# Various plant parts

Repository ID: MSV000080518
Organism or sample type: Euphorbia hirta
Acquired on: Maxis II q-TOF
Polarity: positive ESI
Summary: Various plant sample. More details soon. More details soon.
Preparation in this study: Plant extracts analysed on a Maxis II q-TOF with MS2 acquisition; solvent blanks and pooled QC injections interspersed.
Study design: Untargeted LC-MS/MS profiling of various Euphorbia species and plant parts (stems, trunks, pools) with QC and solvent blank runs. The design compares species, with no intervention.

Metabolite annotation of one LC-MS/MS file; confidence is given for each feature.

MsmsSpectrum(spectrumId="F1", parentMz=558.4206, chargeState="1+", rtS=169, MZ=[99.080, 115.076, 117.090, 175.133, 233.174, 234.178, 291.218, 309.228, 349.254, 407.298, 483.342, 541.394, 542.401, 558.420], rel=[6, 7, 97, 100, 65, 4, 23, 4, 10, 5, 5, 74, 12, 87], label=["C6H11O+", "C6H11O2+", "C6H13O2+", "C9H19O3+", "C12H25O4+", "", "C18H29NO2+•", "", "", "", "", "C27H57O10+ (loss of NH3)", "", "C27H60NO10+ precursor"])
Assignment: The ion is C27H60NO10+. (p = 0.97)

MsmsSpectrum(spectrumId="F2", parentMz=558.4203, chargeState="1+", rtS=169, MZ=[99.079, 101.095, 115.077, 117.090, 173.115, 175.132, 175.159, 176.136, 233.176, 291.217, 309.226, 349.253, 367.269, 541.395, 542.392, 558.420], rel=[5, 5, 5, 100, 5, 94, 4, 7, 50, 28, 8, 9, 7, 68, 12, 99], label=["", "C6H13O+", "", "C6H13O2+", "", "C9H19O3+", "", "", "", "C18H29NO2+•", "C15H33O6+", "", "C18H39O7+ (loss of C9H21NO3)", "C27H57O10+ (loss of NH3)", "", "C27H60NO10+ precursor"])
Assignment: The ion is C27H60NO10+. (p = 0.97)

MsmsSpectrum(spectrumId="F3", parentMz=558.4213, chargeState="1+", rtS=170, MZ=[117.090, 118.094, 175.133, 176.139, 233.175, 291.218, 309.223, 349.259, 541.391, 542.401, 558.419], rel=[100, 5, 99, 6, 44, 22, 5, 6, 49, 7, 50], label=["C6H13O2+", "", "C9H19O3+", "", "C12H25O4+", "C18H29NO2+•", "", "", "C27H57O10+ (loss of NH3)", "", "C27H60NO10+ precursor"])
Assignment: The ion is C27H60NO10+. (p = 0.97)

MsmsSpectrum(spectrumId="F4", parentMz=558.4212, chargeState="1+", rtS=176, MZ=[99.080, 109.102, 115.075, 117.091, 118.098, 175.132, 176.146, 233.175, 234.183, 291.219, 367.261, 541.395, 558.423], rel=[8, 4, 12, 92, 13, 100, 4, 36, 5, 32, 5, 44, 53], label=["C6H11O+", "", "C6H11O2+", "C6H13O2+", "", "C9H19O3+", "", "C12H25O4+", "", "C18H29NO2+•", "", "C27H57O10+ (loss of NH3)", "C27H60NO10+ precursor"])
Assignment: The ion is C27H60NO10+. (p = 0.97)

MsmsSpectrum(spectrumId="F5", parentMz=646.4724, chargeState="1+", rtS=178, MZ=[89.059, 117.088, 129.086, 147.101, 175.132, 204.048, 205.142, 206.142, 263.188, 321.230, 327.231, 333.199, 335.220, 379.270, 629.442, 646.474], rel=[67, 6, 4, 100, 14, 4, 68, 6, 23, 8, 4, 5, 29, 10, 22, 56], label=["C4H9O2+", "", "", "C7H15O3+", "C9H19O3+", "", "", "", "C16H25NO2+•", "", "C22H31O2+", "", "C20H31O4+", "", "", "C31H68NO12+ precursor"])
Assignment: The ion is C31H68NO12+. (p = 0.99)

MsmsSpectrum(spectrumId="F6", parentMz=646.4741, chargeState="1+", rtS=179, MZ=[86.906, 87.082, 89.060, 117.090, 147.102, 148.105, 175.128, 205.144, 210.134, 263.180, 291.209, 309.226, 321.222, 333.200, 334.197, 335.220, 336.224, 367.271, 629.442, 646.475], rel=[4, 4, 67, 11, 100, 7, 7, 68, 4, 6, 7, 5, 11, 8, 5, 17, 6, 5, 21, 63], label=["", "", "C4H9O2+", "C6H13O2+", "C7H15O3+", "", "", "C10H21O4+", "C8H20NO5+", "C20H23+", "C22H27+", "C15H33O6+", "", "", "", "C20H31O4+", "", "", "", "C31H68NO12+ precursor"])
Assignment: Likely formula C31H64O12 ([M+NH4]+, ion C31H68NO12+). (p = 0.95).
Possible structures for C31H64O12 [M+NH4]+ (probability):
  CC(CO)OCC(C)OCC(C)OCC(C)OCC(C)OCC(C)OCC(C)OCC(C)OCC(C)OCCOCCO (in silico) (15%)
  COCC(O)COC(C)COC(C)COC(C)COC(C)COC(C)COC(C)COC(C)COC(C)COC(C)CO (11%)
  something else (74%)

MsmsSpectrum(spectrumId="F7", parentMz=646.4740, chargeState="1+", rtS=180, MZ=[89.059, 117.094, 147.101, 175.132, 205.142, 206.143, 233.176, 263.184, 321.229, 335.220, 379.277, 629.443, 646.473], rel=[60, 10, 100, 6, 57, 6, 11, 11, 5, 23, 4, 17, 45], label=["C4H9O2+", "", "C7H15O3+", "C9H19O3+", "C10H21O4+", "", "C15H23NO+•", "C13H27O5+", "", "C20H31O4+", "", "C31H65O12+ (loss of NH3)", "C31H68NO12+ precursor"])
Assignment: Likely formula C31H64O12 ([M+NH4]+, ion C31H68NO12+). (p = 0.95).
Possible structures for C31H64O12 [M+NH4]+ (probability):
  CC(CO)OCC(C)OCC(C)OCC(C)OCC(C)OCC(C)OCC(C)OCC(C)OCC(C)OCCOCCO (in silico) (15%)
  COCC(O)COC(C)COC(C)COC(C)COC(C)COC(C)COC(C)COC(C)COC(C)COC(C)CO (11%)
  something else (74%)

MsmsSpectrum(spectrumId="F8", parentMz=646.4727, chargeState="1+", rtS=181, MZ=[89.059, 101.096, 117.095, 129.089, 147.101, 157.125, 175.132, 205.144, 233.177, 263.188, 334.217, 335.219, 336.218, 629.461, 646.473], rel=[59, 4, 8, 5, 100, 5, 8, 58, 4, 17, 6, 20, 5, 18, 48], label=["C4H9O2+", "C6H13O+", "", "", "C7H15O3+", "", "C9H19O3+", "", "", "C16H25NO2+•", "C23H28NO+", "", "C19H30NO4+", "", "C31H68NO12+ precursor"])
Assignment: Likely formula C31H64O12 ([M+NH4]+, ion C31H68NO12+). (p = 0.94).
Possible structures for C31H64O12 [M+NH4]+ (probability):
  CC(CO)OCC(C)OCC(C)OCC(C)OCC(C)OCC(C)OCC(C)OCC(C)OCC(C)OCCOCCO (in silico) (15%)
  COCC(O)COC(C)COC(C)COC(C)COC(C)COC(C)COC(C)COC(C)COC(C)COC(C)CO (11%)
  something else (74%)

MsmsSpectrum(spectrumId="F9", parentMz=646.4734, chargeState="1+", rtS=183, MZ=[89.060, 117.090, 147.101, 147.126, 175.137, 205.141, 263.189, 321.220, 335.214, 379.280, 629.454, 646.468], rel=[39, 6, 100, 6, 5, 31, 8, 6, 10, 5, 9, 25], label=["C4H9O2+", "C6H13O2+", "C7H15O3+", "", "", "", "", "C23H29O+", "", "", "", "C31H68NO12+ precursor"])
Assignment: Likely formula C31H64O12 ([M+NH4]+, ion C31H68NO12+). (p = 0.94).
Possible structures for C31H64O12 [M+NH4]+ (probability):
  CC(CO)OCC(C)OCC(C)OCC(C)OCC(C)OCC(C)OCC(C)OCC(C)OCC(C)OCCOCCO (in silico) (15%)
  COCC(O)COC(C)COC(C)COC(C)COC(C)COC(C)COC(C)COC(C)COC(C)COC(C)CO (11%)
  something else (74%)

MsmsSpectrum(spectrumId="F10", parentMz=690.5006, chargeState="1+", rtS=185, MZ=[89.058, 117.089, 133.085, 191.127, 192.130, 233.175, 249.169, 267.189, 307.212, 309.226, 673.464, 690.492], rel=[9, 5, 100, 76, 5, 4, 21, 5, 6, 4, 15, 37], label=["", "", "", "C9H19O4+", "", "", "C12H25O5+", "", "C15H31O6+", "C15H33O6+", "", "C33H72NO13+ precursor"])
Assignment: Likely formula C33H68O13 ([M+NH4]+, ion C33H72NO13+). Likely class: Organooxygen compounds. (p = 0.93).
Possible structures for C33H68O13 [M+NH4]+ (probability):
  CC(CO)OCC(C)OCC(C)OCC(C)OCC(C)OCC(C)OCC(C)OCC(C)OCC(C)OCCOCCOCCO (in silico) (10%)
  something else (90%)

MsmsSpectrum(spectrumId="F11", parentMz=690.4985, chargeState="1+", rtS=186, MZ=[89.060, 117.091, 133.086, 191.129, 249.171, 307.211, 673.469, 690.497], rel=[14, 7, 100, 52, 26, 11, 11, 45], label=["C4H9O2+", "C6H13O2+", "", "", "C15H23NO2+•", "C15H31O6+", "C33H69O13+ (loss of NH3)", "C33H72NO13+ precursor"])
Assignment: The ion is C33H72NO13+. Likely class: Organooxygen compounds. (p = 0.98)

MsmsSpectrum(spectrumId="F12", parentMz=690.4981, chargeState="1+", rtS=187, MZ=[89.058, 133.086, 175.129, 191.127, 249.169, 249.198, 307.213, 673.468, 674.464, 690.493], rel=[16, 100, 4, 66, 28, 4, 15, 17, 5, 40], label=["", "", "", "C9H19O4+", "C12H25O5+", "", "C18H29NO3+•", "", "C32H68NO13+ (loss of CH4)", "C33H72NO13+ precursor"])
Assignment: Likely formula C33H68O13 ([M+NH4]+, ion C33H72NO13+). Likely class: Organooxygen compounds. (p = 0.93).
Possible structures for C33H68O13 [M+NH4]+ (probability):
  CC(CO)OCC(C)OCC(C)OCC(C)OCC(C)OCC(C)OCC(C)OCC(C)OCC(C)OCCOCCOCCO (in silico) (10%)
  something else (90%)

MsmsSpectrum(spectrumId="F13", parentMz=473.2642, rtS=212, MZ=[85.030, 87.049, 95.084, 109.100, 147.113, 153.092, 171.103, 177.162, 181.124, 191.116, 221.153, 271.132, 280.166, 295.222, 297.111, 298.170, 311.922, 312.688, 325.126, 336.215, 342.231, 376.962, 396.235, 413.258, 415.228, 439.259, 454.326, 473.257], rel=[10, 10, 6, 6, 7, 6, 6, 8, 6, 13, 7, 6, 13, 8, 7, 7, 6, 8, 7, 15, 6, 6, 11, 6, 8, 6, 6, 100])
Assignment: Unassigned.

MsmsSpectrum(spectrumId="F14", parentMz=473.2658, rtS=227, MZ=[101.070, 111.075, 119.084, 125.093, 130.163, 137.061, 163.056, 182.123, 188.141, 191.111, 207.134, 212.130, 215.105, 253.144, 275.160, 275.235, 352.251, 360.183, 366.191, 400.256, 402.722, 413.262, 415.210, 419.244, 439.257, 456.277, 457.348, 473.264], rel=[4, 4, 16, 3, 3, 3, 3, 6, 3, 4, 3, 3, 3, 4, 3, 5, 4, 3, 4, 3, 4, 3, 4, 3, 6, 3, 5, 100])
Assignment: No confident match or formula.

MsmsSpectrum(spectrumId="F15", parentMz=616.4631, chargeState="1+", rtS=233, MZ=[99.079, 115.075, 117.090, 175.132, 176.136, 181.128, 233.176, 234.189, 291.215, 300.185, 309.225, 349.260, 350.251, 541.384, 599.440, 600.429, 616.458], rel=[6, 15, 100, 90, 5, 4, 59, 4, 32, 4, 9, 12, 4, 5, 44, 10, 60], label=["", "C6H11O2+", "C6H13O2+", "C9H19O3+", "", "", "C15H23NO+•", "", "C15H31O5+", "", "", "", "", "", "", "C29H62NO11+ (loss of CH4)", "C30H66NO11+ precursor"])
Assignment: The ion is C30H66NO11+. Likely class: Organooxygen compounds. (p = 0.99)

MsmsSpectrum(spectrumId="F16", parentMz=378.2261, chargeState="1+", rtS=254, MZ=[109.101, 123.116, 137.132, 147.080, 160.053, 175.036, 191.033, 191.070, 205.046, 207.064, 215.067, 219.066, 219.090, 223.060, 233.081, 247.098, 259.101, 283.170, 311.160, 315.195, 315.231, 316.197, 325.186, 329.170, 343.188, 344.192, 361.200, 378.222], rel=[5, 7, 6, 9, 5, 5, 20, 11, 5, 11, 5, 30, 6, 40, 23, 18, 5, 21, 5, 100, 9, 15, 5, 16, 63, 6, 10, 15], label=["C8H13+", "", "C10H17+", "C10H11O+", "", "", "C10H7O4+ (loss of C11H25NO)", "C11H11O3+ (loss of C10H21NO2)", "", "C11H11O4+ (loss of C10H21NO)", "", "C12H11O4+ (loss of C9H21NO)", "", "C11H11O5+ (loss of C10H21N)", "C13H13O4+ (loss of C8H19NO)", "", "", "", "", "C20H27O3+ (loss of CH5NO2)", "", "", "", "", "", "", "C21H29O5+ (loss of NH3)", ""])
Assignment: Likely formula C21H28O5 ([M+NH4]+, ion C21H32NO5+). (p = 0.90)

MsmsSpectrum(spectrumId="F17", parentMz=378.2277, chargeState="1+", rtS=255, MZ=[81.072, 123.115, 137.132, 147.079, 160.050, 175.040, 175.075, 177.054, 187.042, 191.033, 191.071, 201.053, 207.066, 215.068, 219.065, 223.059, 233.078, 247.095, 283.167, 315.194, 316.197, 329.172, 343.188, 344.195, 361.198, 378.225], rel=[4, 6, 13, 13, 8, 8, 6, 7, 10, 29, 13, 6, 7, 4, 51, 46, 14, 17, 26, 100, 10, 13, 68, 7, 12, 13], label=["", "", "C10H17+", "C10H11O+", "", "", "C11H11O2+", "C10H9O3+", "", "C10H7O4+ (loss of C11H25NO)", "", "", "", "", "C12H11O4+ (loss of C9H21NO)", "C11H11O5+ (loss of C10H21N)", "", "C14H15O4+ (loss of C7H17NO)", "C19H23O2+ (loss of C2H9NO3)", "C20H27O3+ (loss of CH5NO2)", "", "", "", "", "", "C21H32NO5+ precursor"])
Assignment: Likely formula C21H28O5 ([M+NH4]+, ion C21H32NO5+). (p = 0.90)

MsmsSpectrum(spectrumId="F18", parentMz=378.2266, chargeState="1+", rtS=256, MZ=[95.084, 123.114, 137.132, 147.080, 160.050, 175.075, 187.037, 191.034, 191.071, 192.038, 193.091, 211.061, 215.072, 219.065, 220.068, 223.059, 233.080, 233.111, 247.096, 259.095, 283.171, 311.166, 315.195, 316.199, 329.173, 343.190, 344.192, 361.197], rel=[5, 7, 9, 11, 8, 6, 7, 24, 11, 4, 4, 10, 9, 38, 6, 35, 16, 4, 17, 8, 21, 12, 100, 15, 14, 69, 17, 10], label=["", "", "C10H17+", "C10H11O+", "", "C11H11O2+", "", "C10H7O4+ (loss of C11H25NO)", "", "", "", "", "", "C12H11O4+ (loss of C9H21NO)", "", "C11H11O5+ (loss of C10H21N)", "C13H13O4+ (loss of C8H19NO)", "", "C14H15O4+ (loss of C7H17NO)", "", "", "", "C20H27O3+ (loss of CH5NO2)", "", "C20H25O4+ (loss of CH7NO)", "C21H27O4+ (loss of H2O + NH3)", "", ""])
Assignment: Likely formula C21H28O5 ([M+NH4]+, ion C21H32NO5+). (p = 0.90)

MsmsSpectrum(spectrumId="F19", parentMz=378.2265, chargeState="1+", rtS=256, MZ=[123.116, 147.079, 175.038, 175.075, 187.037, 187.072, 191.034, 191.069, 205.048, 207.061, 219.065, 223.060, 233.081, 247.093, 255.177, 283.171, 311.162, 315.195, 316.200, 329.173, 343.189, 344.197, 361.200, 378.223], rel=[7, 5, 8, 5, 6, 6, 26, 10, 7, 7, 31, 29, 15, 13, 4, 25, 12, 100, 19, 12, 56, 7, 7, 12], label=["", "C10H11O+", "C10H7O3+", "C11H11O2+", "", "", "C10H7O4+ (loss of C11H25NO)", "C11H11O3+ (loss of C10H21NO2)", "C11H9O4+ (loss of C10H23NO)", "", "C12H11O4+ (loss of C9H21NO)", "C11H11O5+ (loss of C10H21N)", "", "", "", "", "C20H23O3+ (loss of CH9NO2)", "C20H27O3+ (loss of CH5NO2)", "", "C20H25O4+ (loss of CH7NO)", "C21H27O4+ (loss of H2O + NH3)", "", "C21H29O5+ (loss of NH3)", "C21H32NO5+ precursor"])
Assignment: Likely formula C21H28O5 ([M+NH4]+, ion C21H32NO5+). (p = 0.91)

MsmsSpectrum(spectrumId="F20", parentMz=378.2278, chargeState="1+", rtS=257, MZ=[137.132, 147.081, 160.053, 175.038, 175.076, 179.033, 187.073, 191.034, 191.067, 205.046, 207.063, 211.058, 215.073, 219.064, 220.067, 223.059, 233.080, 247.092, 255.175, 283.169, 311.164, 315.194, 316.198, 329.171, 343.189, 344.191, 361.200, 378.228], rel=[9, 10, 7, 9, 5, 4, 6, 22, 19, 6, 12, 5, 7, 36, 6, 41, 19, 17, 5, 26, 9, 100, 14, 13, 55, 7, 10, 12], label=["C10H17+", "", "", "C10H7O3+", "C11H11O2+", "C9H7O4+ (loss of C12H25NO)", "", "C10H7O4+ (loss of C11H25NO)", "", "", "", "", "", "", "", "C11H11O5+ (loss of C10H21N)", "C13H13O4+ (loss of C8H19NO)", "", "", "C19H23O2+ (loss of C2H9NO3)", "C20H23O3+ (loss of CH9NO2)", "C20H27O3+ (loss of CH5NO2)", "", "", "C21H27O4+ (loss of H2O + NH3)", "", "C21H29O5+ (loss of NH3)", "C21H32NO5+ precursor"])
Assignment: Likely formula C21H28O5 ([M+NH4]+, ion C21H32NO5+). (p = 0.91)

MsmsSpectrum(spectrumId="F21", parentMz=674.5037, chargeState="1+", rtS=278, MZ=[115.079, 117.090, 118.096, 175.133, 176.133, 233.174, 233.209, 234.178, 291.219, 349.259, 407.286, 476.308, 657.476, 658.472, 674.505], rel=[8, 100, 8, 99, 11, 60, 6, 4, 22, 13, 4, 10, 37, 9, 86], label=["", "C6H13O2+", "", "C9H19O3+", "", "C12H25O4+", "", "", "C18H29NO2+•", "C18H37O6+", "", "", "C33H69O12+ (loss of NH3)", "C32H68NO12+ (loss of CH4)", "C33H72NO12+ precursor"])
Assignment: The ion is C33H72NO12+. Likely class: Organooxygen compounds. (p = 0.98)

MsmsSpectrum(spectrumId="F22", parentMz=674.5046, chargeState="1+", rtS=285, MZ=[115.075, 117.090, 175.132, 176.135, 233.175, 291.220, 292.218, 309.228, 349.258, 407.293, 465.354, 476.315, 477.312, 657.480, 658.482, 674.502], rel=[13, 100, 91, 4, 49, 21, 4, 5, 8, 8, 5, 5, 4, 33, 5, 83], label=["C6H11O2+", "C6H13O2+", "C9H19O3+", "", "C12H25O4+", "C18H29NO2+•", "", "C15H33O6+", "C18H37O6+", "", "", "", "", "", "", "C33H72NO12+ precursor"])
Assignment: The ion is C33H72NO12+. Likely class: Organooxygen compounds. (p = 0.98)
